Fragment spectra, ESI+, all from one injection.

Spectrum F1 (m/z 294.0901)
294.0903 32 = precursor
279.0663 4
236.0738 22
234.0577 6
203.0939 43 = C12H13NO2+•
188.0706 3
175.0987 5
174.0912 30
172.1077 6
171.1041 100
170.0963 16 = C12H12N+
160.0756 9 = C10H10NO+
132.0809 5 = C9H10N+
Which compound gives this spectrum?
C13H16N3O3S+; most likely C13H15N3O3S as [M+H]+. No structure assigned. Class: Naphthalenes. (p = 0.98). Observed at 25.2 min.
Candidates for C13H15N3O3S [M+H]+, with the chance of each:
  0.13 CN(C)c1cccc2c(S(=O)(=O)NNC=O)cccc12 (in silico)
  0.87 other

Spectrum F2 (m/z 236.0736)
236.0739 100 = precursor
222.0532 3
221.0504 40 = C11H11NO2S+•
218.0634 5 = C12H12NOS+ (loss of H2O)
203.0940 14 = C12H13NO2+•
203.0400 1
187.0995 1
179.1063 1
175.0985 2
174.0914 5
174.0131 2
172.1080 2
172.0754 4 = C11H10NO+ (loss of CH4OS)
171.1042 29
160.0753 3 = C10H10NO+ (loss of C2H4OS)
157.0885 4 = C11H11N+•
132.0810 1
57.0706 2
What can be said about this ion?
Composition C12H14NO2S+; not identified further. Class: Naphthalenes. Possibly formed in the source. (p = 1.00). Observed at 25.2 min.

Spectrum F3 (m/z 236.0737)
236.0739 100 = precursor
222.0534 2
221.0504 38 = C11H11NO2S+•
218.0633 3 = C12H12NOS+ (loss of H2O)
203.0939 14 = C12H13NO2+•
203.0395 1
179.1072 1
175.0989 2
174.0912 6
174.0129 2
172.1072 2
172.0756 5 = C11H10NO+ (loss of CH4OS)
171.1041 29
160.0758 3 = C10H10NO+ (loss of C2H4OS)
157.0887 4 = C11H11N+•
132.0807 1
57.0705 2 = C4H9+
What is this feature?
Composition C12H14NO2S+; not identified further. Class: Naphthalenes. Possibly formed in the source. (p = 1.00). Observed at 25.2 min.

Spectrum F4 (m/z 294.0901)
294.0905 33 = precursor
279.0670 5
236.0738 25
234.0582 5 = C12H12NO2S+ (loss of CH4N2O)
203.0939 44 = C12H13NO2+•
175.0988 6
174.0913 28
172.1079 7
171.1042 100
170.0962 16 = C12H12N+
160.0757 11 = C10H10NO+
132.0809 5 = C9H10N+
What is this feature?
C13H16N3O3S+; most likely C13H15N3O3S as [M+H]+. No structure assigned. Class: Naphthalenes. (p = 0.98). Observed at 25.2 min.
Candidates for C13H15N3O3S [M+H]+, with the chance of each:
  0.13 CN(C)c1cccc2c(S(=O)(=O)NNC=O)cccc12 (in silico)
  0.87 other

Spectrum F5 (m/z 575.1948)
511.2246 4
457.1163 4 = C23H12F3N8+
439.1074 9 = C19H13F2N8O3+
433.1772 8
393.1460 33
361.0603 4
339.0400 4
333.1252 9
315.0972 3
293.0931 4
275.0678 6
215.0466 18
181.0264 4
165.0310 18
147.0204 4
120.0889 7
119.0857 100 = C9H11+
117.0102 13 = C3H2FN2O2+
91.0547 12 = C7H7+
83.0496 18 = C5H7O+
Best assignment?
Best formula C25H25F3N8O5 as [M+H]+; not identified further. Observed at 25.2 min.

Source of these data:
Source given for the study: environmental samples
Method: carbonyl derivatization
Material: fracking fluid
Data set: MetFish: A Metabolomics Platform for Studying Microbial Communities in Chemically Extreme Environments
